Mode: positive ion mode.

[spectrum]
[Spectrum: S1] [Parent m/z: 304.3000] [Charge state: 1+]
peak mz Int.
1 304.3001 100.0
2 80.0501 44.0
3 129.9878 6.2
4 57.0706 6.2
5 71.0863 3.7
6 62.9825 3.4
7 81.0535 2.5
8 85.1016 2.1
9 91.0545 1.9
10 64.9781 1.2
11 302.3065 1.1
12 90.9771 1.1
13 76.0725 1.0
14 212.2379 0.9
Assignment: [M]+ of C21H38N: Cetylpyridinium, CCCCCCCCCCCCCCCC[n+]1ccccc1, or an isomer much like it. Likely class: Pyridines and derivatives. tR 11.8 min.
Peak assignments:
304.3001 C21H38N+ precursor
91.0545 C7H7+
85.1016 C6H13+
80.0501 C5H6N+
71.0863 C5H11+
57.0706 C4H9+
Candidates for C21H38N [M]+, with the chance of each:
Cetylpyridinium, CCCCCCCCCCCCCCCC[n+]1ccccc1 0.93
other 0.07

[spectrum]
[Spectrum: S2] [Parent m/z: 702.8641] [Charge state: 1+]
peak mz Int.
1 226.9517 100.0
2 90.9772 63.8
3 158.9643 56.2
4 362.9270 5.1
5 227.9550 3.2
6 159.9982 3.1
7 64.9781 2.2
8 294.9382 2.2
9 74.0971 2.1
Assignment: No annotation. tR 12.1 min.

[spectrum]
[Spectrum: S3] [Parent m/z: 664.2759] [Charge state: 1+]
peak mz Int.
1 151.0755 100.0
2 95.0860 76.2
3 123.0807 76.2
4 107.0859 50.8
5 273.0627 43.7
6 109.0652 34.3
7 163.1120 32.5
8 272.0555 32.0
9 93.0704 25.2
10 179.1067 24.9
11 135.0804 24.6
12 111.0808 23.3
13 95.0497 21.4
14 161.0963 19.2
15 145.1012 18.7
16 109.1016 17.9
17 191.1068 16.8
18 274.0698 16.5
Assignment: Ion formula C36H42NO11+; adduct and structure open. tR 12.3 min.
Peak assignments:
273.0627 C14H11NO5+•
272.0555 C14H10NO5+
191.1068 C12H15O2+
179.1067 C11H15O2+
163.1120 C11H15O+
161.0963 C11H13O+
151.0755 C9H11O2+
145.1012 C11H13+
135.0804 C9H11O+
123.0807 C8H11O+
111.0808 C7H11O+
109.1016 C8H13+
109.0652 C7H9O+
107.0859 C8H11+
95.0860 C7H11+
95.0497 C6H7O+
93.0704 C7H9+

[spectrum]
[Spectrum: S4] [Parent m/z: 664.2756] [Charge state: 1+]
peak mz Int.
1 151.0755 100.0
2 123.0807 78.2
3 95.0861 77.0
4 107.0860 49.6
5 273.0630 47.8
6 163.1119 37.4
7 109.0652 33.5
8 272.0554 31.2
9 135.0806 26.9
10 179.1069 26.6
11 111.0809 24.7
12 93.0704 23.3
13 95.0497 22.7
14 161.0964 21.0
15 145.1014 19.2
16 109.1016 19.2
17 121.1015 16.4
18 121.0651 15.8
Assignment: Ion formula C36H42NO11+; adduct and structure open. tR 12.0 min.
Peak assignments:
273.0630 C14H11NO5+•
272.0554 C14H10NO5+
179.1069 C11H15O2+
163.1119 C11H15O+
161.0964 C11H13O+
151.0755 C9H11O2+
145.1014 C11H13+
135.0806 C9H11O+
123.0807 C8H11O+
121.1015 C9H13+
121.0651 C8H9O+
111.0809 C7H11O+
109.1016 C8H13+
109.0652 C7H9O+
107.0860 C8H11+
95.0861 C7H11+
95.0497 C6H7O+
93.0704 C7H9+

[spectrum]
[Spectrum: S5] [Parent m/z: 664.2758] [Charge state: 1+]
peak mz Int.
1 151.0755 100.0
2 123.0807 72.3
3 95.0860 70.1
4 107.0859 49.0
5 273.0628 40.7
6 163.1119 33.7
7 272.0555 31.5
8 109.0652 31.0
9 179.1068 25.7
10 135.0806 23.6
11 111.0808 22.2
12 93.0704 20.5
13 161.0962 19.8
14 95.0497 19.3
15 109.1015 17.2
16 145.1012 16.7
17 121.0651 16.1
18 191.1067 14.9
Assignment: Ion formula C36H42NO11+; adduct and structure open. tR 11.9 min.
Peak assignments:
273.0628 C14H11NO5+•
272.0555 C14H10NO5+
191.1067 C12H15O2+
179.1068 C11H15O2+
163.1119 C11H15O+
161.0962 C11H13O+
151.0755 C9H11O2+
145.1012 C11H13+
135.0806 C9H11O+
123.0807 C8H11O+
121.0651 C8H9O+
111.0808 C7H11O+
109.1015 C8H13+
109.0652 C7H9O+
107.0859 C8H11+
95.0860 C7H11+
95.0497 C6H7O+
93.0704 C7H9+

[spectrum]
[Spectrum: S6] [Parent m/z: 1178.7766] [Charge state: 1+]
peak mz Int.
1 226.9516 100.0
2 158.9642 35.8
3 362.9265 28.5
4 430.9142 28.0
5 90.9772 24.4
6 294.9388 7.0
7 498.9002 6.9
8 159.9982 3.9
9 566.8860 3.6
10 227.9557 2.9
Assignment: Unassigned. tR 12.1 min.

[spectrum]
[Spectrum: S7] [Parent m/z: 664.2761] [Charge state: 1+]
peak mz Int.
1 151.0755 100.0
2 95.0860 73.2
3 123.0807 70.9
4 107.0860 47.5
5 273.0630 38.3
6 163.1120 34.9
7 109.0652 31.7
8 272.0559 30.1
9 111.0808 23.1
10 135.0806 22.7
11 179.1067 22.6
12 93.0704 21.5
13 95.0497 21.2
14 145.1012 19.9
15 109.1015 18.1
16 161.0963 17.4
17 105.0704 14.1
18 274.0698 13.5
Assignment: Ion formula C36H42NO11+; adduct and structure open. tR 12.2 min.
Peak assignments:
273.0630 C14H11NO5+•
272.0559 C14H10NO5+
179.1067 C11H15O2+
163.1120 C11H15O+
161.0963 C11H13O+
151.0755 C9H11O2+
145.1012 C11H13+
135.0806 C9H11O+
123.0807 C8H11O+
111.0808 C7H11O+
109.1015 C8H13+
109.0652 C7H9O+
107.0860 C8H11+
105.0704 C8H9+
95.0860 C7H11+
95.0497 C6H7O+
93.0704 C7H9+

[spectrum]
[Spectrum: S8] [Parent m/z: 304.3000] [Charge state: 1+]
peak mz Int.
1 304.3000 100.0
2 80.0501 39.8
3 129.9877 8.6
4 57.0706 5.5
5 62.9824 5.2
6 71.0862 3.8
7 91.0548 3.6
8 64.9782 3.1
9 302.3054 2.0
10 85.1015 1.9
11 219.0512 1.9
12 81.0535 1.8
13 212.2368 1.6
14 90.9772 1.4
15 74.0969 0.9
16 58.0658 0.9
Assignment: [M]+ of C21H38N: Cetylpyridinium, CCCCCCCCCCCCCCCC[n+]1ccccc1, or an isomer much like it. tR 12.3 min.
Peak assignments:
304.3000 C21H38N+ precursor
91.0548 C7H7+
85.1015 C6H13+
80.0501 C5H6N+
71.0862 C5H11+
57.0706 C4H9+
Candidates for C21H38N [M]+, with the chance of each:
Cetylpyridinium, CCCCCCCCCCCCCCCC[n+]1ccccc1 0.92
other 0.08

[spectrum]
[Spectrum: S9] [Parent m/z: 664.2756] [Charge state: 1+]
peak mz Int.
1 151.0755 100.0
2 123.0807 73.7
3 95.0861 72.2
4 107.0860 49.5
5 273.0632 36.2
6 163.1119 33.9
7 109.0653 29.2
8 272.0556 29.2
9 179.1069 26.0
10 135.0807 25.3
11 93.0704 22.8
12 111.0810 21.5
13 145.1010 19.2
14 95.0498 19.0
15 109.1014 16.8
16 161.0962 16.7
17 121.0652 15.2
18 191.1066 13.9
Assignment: Ion formula C36H42NO11+; adduct and structure open. tR 12.4 min.
Peak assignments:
273.0632 C14H11NO5+•
272.0556 C14H10NO5+
191.1066 C12H15O2+
179.1069 C11H15O2+
163.1119 C11H15O+
161.0962 C11H13O+
151.0755 C9H11O2+
145.1010 C11H13+
135.0807 C9H11O+
123.0807 C8H11O+
121.0652 C8H9O+
111.0810 C7H11O+
109.1014 C8H13+
109.0653 C7H9O+
107.0860 C8H11+
95.0861 C7H11+
95.0498 C6H7O+
93.0704 C7H9+

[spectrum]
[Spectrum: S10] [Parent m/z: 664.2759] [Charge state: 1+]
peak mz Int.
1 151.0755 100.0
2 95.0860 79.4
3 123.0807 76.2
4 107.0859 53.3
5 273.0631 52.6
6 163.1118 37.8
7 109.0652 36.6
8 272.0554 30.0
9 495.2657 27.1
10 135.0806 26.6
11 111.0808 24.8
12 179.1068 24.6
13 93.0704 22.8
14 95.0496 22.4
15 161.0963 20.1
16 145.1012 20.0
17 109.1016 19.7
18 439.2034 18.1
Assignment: Ion formula C36H42NO11+; adduct and structure open. tR 11.8 min.
Peak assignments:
273.0631 C14H11NO5+•
272.0554 C14H10NO5+
179.1068 C11H15O2+
163.1118 C11H15O+
161.0963 C11H13O+
151.0755 C9H11O2+
145.1012 C11H13+
135.0806 C9H11O+
123.0807 C8H11O+
111.0808 C7H11O+
109.1016 C8H13+
109.0652 C7H9O+
107.0859 C8H11+
95.0860 C7H11+
95.0496 C6H7O+
93.0704 C7H9+

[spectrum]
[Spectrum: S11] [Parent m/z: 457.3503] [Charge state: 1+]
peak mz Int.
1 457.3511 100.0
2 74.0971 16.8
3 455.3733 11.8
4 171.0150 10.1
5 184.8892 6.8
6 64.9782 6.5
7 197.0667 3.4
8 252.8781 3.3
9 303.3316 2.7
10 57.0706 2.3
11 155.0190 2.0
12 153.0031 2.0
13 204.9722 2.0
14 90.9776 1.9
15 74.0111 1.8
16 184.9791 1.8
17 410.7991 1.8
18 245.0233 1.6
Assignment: No annotation. tR 11.6 min.

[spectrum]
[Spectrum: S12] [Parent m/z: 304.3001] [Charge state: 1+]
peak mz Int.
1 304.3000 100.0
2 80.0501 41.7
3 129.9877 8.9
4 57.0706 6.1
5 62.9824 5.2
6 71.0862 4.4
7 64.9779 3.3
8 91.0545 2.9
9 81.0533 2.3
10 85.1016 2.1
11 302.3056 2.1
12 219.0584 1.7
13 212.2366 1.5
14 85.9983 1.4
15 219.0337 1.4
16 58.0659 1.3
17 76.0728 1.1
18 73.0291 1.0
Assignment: [M]+ of C21H38N: Cetylpyridinium, CCCCCCCCCCCCCCCC[n+]1ccccc1, or an isomer much like it. Likely class: Pyridines and derivatives. tR 12.4 min.
Peak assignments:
304.3000 C21H38N+ precursor
91.0545 C7H7+
85.1016 C6H13+
80.0501 C5H6N+
71.0862 C5H11+
57.0706 C4H9+
Candidates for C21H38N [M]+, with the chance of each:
Cetylpyridinium, CCCCCCCCCCCCCCCC[n+]1ccccc1 0.91
other 0.09

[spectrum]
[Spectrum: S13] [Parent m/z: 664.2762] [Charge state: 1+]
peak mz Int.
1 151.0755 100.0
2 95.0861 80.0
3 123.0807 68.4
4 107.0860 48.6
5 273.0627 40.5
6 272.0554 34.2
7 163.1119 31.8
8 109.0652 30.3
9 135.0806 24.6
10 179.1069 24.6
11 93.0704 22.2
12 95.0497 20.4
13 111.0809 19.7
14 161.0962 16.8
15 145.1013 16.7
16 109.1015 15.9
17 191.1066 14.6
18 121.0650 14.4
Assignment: Ion formula C36H42NO11+; adduct and structure open. tR 11.7 min.
Peak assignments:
273.0627 C14H11NO5+•
272.0554 C14H10NO5+
191.1066 C12H15O2+
179.1069 C11H15O2+
163.1119 C11H15O+
161.0962 C11H13O+
151.0755 C9H11O2+
145.1013 C11H13+
135.0806 C9H11O+
123.0807 C8H11O+
121.0650 C8H9O+
111.0809 C7H11O+
109.1015 C8H13+
109.0652 C7H9O+
107.0860 C8H11+
95.0861 C7H11+
95.0497 C6H7O+
93.0704 C7H9+

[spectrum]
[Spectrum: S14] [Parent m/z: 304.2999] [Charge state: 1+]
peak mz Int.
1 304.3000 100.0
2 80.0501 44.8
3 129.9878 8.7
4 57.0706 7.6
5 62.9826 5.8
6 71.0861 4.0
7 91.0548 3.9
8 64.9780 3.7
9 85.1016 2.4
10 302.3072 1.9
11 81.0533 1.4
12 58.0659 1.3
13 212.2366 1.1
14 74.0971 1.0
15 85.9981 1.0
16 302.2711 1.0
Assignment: [M]+ of C21H38N: Cetylpyridinium, CCCCCCCCCCCCCCCC[n+]1ccccc1, or an isomer much like it. tR 12.5 min.
Peak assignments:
304.3000 C21H38N+ precursor
91.0548 C7H7+
85.1016 C6H13+
80.0501 C5H6N+
71.0861 C5H11+
57.0706 C4H9+
Candidates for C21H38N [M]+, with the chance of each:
Cetylpyridinium, CCCCCCCCCCCCCCCC[n+]1ccccc1 0.92
other 0.08

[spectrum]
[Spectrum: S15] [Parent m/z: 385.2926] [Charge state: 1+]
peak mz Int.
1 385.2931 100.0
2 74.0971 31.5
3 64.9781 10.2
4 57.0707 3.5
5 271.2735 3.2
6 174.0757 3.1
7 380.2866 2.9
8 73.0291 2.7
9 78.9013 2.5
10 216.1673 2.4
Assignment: Unassigned. tR 12.2 min.

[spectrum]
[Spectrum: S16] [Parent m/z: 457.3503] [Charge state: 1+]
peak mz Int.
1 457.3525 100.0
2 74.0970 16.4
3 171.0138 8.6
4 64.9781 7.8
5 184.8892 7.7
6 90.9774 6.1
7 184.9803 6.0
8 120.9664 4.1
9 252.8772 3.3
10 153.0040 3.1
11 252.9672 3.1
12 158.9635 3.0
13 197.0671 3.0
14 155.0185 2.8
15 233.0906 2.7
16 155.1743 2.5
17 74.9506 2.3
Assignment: Not annotated. tR 12.2 min.

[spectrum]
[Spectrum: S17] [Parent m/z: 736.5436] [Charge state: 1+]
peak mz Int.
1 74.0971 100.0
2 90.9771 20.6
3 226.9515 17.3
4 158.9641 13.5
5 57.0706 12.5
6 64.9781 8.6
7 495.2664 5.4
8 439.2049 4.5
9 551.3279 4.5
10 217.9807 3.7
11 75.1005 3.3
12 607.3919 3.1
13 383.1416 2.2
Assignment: Not annotated. tR 12.0 min.

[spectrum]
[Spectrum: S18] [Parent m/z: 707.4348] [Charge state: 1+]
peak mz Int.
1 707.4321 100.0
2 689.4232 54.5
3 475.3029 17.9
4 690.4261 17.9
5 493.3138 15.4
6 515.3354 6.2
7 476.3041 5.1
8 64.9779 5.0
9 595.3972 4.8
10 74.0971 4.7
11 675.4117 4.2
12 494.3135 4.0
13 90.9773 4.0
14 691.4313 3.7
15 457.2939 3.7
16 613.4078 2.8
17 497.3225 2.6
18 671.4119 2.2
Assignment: C37H64NaO11+; most likely C37H64O11 as [M+Na]+. No structure assigned. Likely class: Fatty Acyls. tR 12.0 min.
Peak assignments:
707.4321 C37H64NaO11+ precursor
689.4232 C37H62NaO10+ (loss of H2O)
613.4078 C35H58NaO7+ (loss of C2H6O4)
515.3354 C29H48NaO6+
493.3138 C26H46NaO7+
475.3029 C26H44NaO6+
457.2939 C26H42NaO5+

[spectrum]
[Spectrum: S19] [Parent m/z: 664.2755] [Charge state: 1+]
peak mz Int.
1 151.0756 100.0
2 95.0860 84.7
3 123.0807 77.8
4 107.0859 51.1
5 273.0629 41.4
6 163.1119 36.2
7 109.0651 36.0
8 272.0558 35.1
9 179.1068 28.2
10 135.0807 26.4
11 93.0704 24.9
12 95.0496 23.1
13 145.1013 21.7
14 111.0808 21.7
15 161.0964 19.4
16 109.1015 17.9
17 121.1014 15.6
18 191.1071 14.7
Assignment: Ion formula C36H42NO11+; adduct and structure open. tR 12.5 min.
Peak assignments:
273.0629 C14H11NO5+•
272.0558 C14H10NO5+
191.1071 C12H15O2+
179.1068 C11H15O2+
163.1119 C11H15O+
161.0964 C11H13O+
151.0756 C9H11O2+
145.1013 C11H13+
135.0807 C9H11O+
123.0807 C8H11O+
121.1014 C9H13+
111.0808 C7H11O+
109.1015 C8H13+
109.0651 C7H9O+
107.0859 C8H11+
95.0860 C7H11+
95.0496 C6H7O+
93.0704 C7H9+

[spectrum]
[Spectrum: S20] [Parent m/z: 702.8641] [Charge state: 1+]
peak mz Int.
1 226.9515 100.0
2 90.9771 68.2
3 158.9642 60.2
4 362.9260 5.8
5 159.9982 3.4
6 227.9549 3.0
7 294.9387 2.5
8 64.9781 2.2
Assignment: No annotation. tR 12.2 min.

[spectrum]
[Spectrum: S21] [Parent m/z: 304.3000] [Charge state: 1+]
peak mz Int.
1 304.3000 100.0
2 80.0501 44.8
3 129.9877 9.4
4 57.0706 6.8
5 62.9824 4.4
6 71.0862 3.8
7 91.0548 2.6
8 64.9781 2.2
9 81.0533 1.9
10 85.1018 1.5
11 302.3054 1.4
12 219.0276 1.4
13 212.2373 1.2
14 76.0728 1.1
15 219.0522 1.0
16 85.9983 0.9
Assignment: [M]+ of C21H38N: Cetylpyridinium, CCCCCCCCCCCCCCCC[n+]1ccccc1, or an isomer much like it. Likely class: Pyridines and derivatives. tR 12.2 min.
Peak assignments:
304.3000 C21H38N+ precursor
91.0548 C7H7+
80.0501 C5H6N+
71.0862 C5H11+
57.0706 C4H9+
Candidates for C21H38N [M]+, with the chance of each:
Cetylpyridinium, CCCCCCCCCCCCCCCC[n+]1ccccc1 0.92
other 0.08

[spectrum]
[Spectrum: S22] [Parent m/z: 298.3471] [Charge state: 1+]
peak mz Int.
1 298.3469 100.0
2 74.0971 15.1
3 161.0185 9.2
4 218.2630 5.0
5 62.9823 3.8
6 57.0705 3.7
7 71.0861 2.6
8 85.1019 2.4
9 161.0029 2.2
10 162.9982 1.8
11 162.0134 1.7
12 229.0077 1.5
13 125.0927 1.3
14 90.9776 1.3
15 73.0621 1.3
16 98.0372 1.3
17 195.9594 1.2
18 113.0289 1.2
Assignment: Ion formula C20H44N+; adduct and structure open. Likely class: Organonitrogen compounds. tR 11.7 min.
Peak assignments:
298.3469 C20H44N+ precursor
85.1019 C6H13+
74.0971 C4H12N+
71.0861 C5H11+
57.0705 C4H9+

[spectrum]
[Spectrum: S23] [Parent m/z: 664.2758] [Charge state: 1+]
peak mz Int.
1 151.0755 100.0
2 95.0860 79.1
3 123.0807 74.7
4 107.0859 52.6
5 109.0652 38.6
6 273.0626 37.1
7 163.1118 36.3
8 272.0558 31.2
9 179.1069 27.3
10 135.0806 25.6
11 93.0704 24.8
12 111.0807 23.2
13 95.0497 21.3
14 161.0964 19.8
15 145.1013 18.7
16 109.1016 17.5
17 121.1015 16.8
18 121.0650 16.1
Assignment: Ion formula C36H42NO11+; adduct and structure open. tR 12.4 min.
Peak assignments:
272.0558 C14H10NO5+
179.1069 C11H15O2+
163.1118 C11H15O+
161.0964 C11H13O+
151.0755 C9H11O2+
145.1013 C11H13+
135.0806 C9H11O+
123.0807 C8H11O+
121.1015 C9H13+
121.0650 C8H9O+
111.0807 C7H11O+
109.1016 C8H13+
109.0652 C7H9O+
107.0859 C8H11+
95.0860 C7H11+
95.0497 C6H7O+
93.0704 C7H9+

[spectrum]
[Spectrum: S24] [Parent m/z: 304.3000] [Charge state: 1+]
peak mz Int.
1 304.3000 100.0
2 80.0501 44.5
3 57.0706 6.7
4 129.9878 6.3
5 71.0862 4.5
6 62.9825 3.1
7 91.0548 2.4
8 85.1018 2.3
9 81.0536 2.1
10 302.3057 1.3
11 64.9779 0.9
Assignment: [M]+ of C21H38N: Cetylpyridinium, CCCCCCCCCCCCCCCC[n+]1ccccc1, or an isomer much like it. Likely class: Pyridines and derivatives. tR 11.9 min.
Peak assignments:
304.3000 C21H38N+ precursor
91.0548 C7H7+
85.1018 C6H13+
80.0501 C5H6N+
71.0862 C5H11+
57.0706 C4H9+
Candidates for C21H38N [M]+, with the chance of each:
Cetylpyridinium, CCCCCCCCCCCCCCCC[n+]1ccccc1 0.92
other 0.08

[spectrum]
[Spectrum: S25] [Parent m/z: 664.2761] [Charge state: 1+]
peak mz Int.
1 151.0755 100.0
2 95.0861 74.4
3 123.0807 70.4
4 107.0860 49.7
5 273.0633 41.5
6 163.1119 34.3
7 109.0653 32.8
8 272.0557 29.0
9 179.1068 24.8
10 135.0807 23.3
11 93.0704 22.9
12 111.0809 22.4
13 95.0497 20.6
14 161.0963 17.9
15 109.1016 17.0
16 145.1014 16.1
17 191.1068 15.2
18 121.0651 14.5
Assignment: Ion formula C36H42NO11+; adduct and structure open. tR 12.1 min.
Peak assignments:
273.0633 C14H11NO5+•
272.0557 C14H10NO5+
191.1068 C12H15O2+
179.1068 C11H15O2+
163.1119 C11H15O+
161.0963 C11H13O+
151.0755 C9H11O2+
145.1014 C11H13+
135.0807 C9H11O+
123.0807 C8H11O+
121.0651 C8H9O+
111.0809 C7H11O+
109.1016 C8H13+
109.0653 C7H9O+
107.0860 C8H11+
95.0861 C7H11+
95.0497 C6H7O+
93.0704 C7H9+

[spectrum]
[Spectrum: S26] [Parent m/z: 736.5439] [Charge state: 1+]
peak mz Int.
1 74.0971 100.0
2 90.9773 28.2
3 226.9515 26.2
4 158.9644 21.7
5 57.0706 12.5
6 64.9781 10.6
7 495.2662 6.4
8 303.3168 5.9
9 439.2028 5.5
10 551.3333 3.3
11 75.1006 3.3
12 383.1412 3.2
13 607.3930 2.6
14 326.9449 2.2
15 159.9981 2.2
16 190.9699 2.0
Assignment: No confident match or formula. tR 12.1 min.

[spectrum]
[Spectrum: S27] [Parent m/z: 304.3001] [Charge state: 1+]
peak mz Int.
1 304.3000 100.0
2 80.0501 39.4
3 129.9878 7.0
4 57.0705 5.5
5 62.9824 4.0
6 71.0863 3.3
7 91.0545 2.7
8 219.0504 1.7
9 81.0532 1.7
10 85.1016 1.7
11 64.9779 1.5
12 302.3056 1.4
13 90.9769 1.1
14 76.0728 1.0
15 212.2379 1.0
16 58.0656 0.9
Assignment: [M]+ of C21H38N: Cetylpyridinium, CCCCCCCCCCCCCCCC[n+]1ccccc1, or an isomer much like it. Likely class: Pyridines and derivatives. tR 12.0 min.
Peak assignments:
304.3000 C21H38N+ precursor
91.0545 C7H7+
85.1016 C6H13+
80.0501 C5H6N+
71.0863 C5H11+
57.0705 C4H9+
Candidates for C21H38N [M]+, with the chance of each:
Cetylpyridinium, CCCCCCCCCCCCCCCC[n+]1ccccc1 0.92
other 0.08

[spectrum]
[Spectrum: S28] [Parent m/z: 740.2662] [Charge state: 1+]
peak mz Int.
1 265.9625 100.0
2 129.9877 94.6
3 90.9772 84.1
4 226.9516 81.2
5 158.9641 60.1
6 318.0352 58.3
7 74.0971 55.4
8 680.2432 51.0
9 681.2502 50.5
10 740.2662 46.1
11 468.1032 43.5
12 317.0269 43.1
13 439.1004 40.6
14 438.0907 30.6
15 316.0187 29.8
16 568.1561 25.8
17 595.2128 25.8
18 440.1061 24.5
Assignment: No annotation. tR 12.3 min.

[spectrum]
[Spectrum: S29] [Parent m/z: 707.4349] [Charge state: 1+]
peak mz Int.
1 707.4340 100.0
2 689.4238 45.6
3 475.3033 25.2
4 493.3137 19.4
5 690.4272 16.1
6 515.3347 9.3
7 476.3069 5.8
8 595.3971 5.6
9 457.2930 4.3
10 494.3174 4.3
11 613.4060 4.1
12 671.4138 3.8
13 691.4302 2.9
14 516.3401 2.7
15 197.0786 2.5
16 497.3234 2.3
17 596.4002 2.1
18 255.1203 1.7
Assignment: C37H64NaO11+; most likely C37H64O11 as [M+Na]+. No structure assigned. Likely class: Fatty Acyls. tR 11.7 min.
Peak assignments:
707.4340 C37H64NaO11+ precursor
689.4238 C37H62NaO10+ (loss of H2O)
515.3347 C29H48NaO6+
497.3234 C29H46NaO5+
493.3137 C26H46NaO7+
475.3033 C26H44NaO6+
457.2930 C26H42NaO5+
197.0786 C8H14NaO4+
Candidates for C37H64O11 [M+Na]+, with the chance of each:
CCC1(C2CCC(CC)(C3OC(C4OC(O)(CO)C(C)CC4C)CC3C)O2)CCC2(CC(O)C(C)C(C(C)C(OC)C(C)C(=O)O)O2)O1 0.13
CCC(C(=O)O)C(OC)C(C)C1OC2(CCC(C)(C3CCC(CC)(C4OC(C5OC(O)(CO)C(C)CC5C)CC4C)O3)O2)CC(O)C1C 0.08
CCC1(C2OC(C3OC(O)(CO)C(C)CC3C)CC2C)CCC(C2(C)CCC3(CC(OC)C(C)C(C(C)C(OC)C(C)C(=O)O)O3)O2)O1 0.04
other 0.75

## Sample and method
MS platform: Q Exactive HF
Preparation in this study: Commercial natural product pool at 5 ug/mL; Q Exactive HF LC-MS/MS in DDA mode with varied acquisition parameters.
Material: commercial natural products pool
Dose: 5 ug/mL
Method: DDA, isolation window setting 4
Data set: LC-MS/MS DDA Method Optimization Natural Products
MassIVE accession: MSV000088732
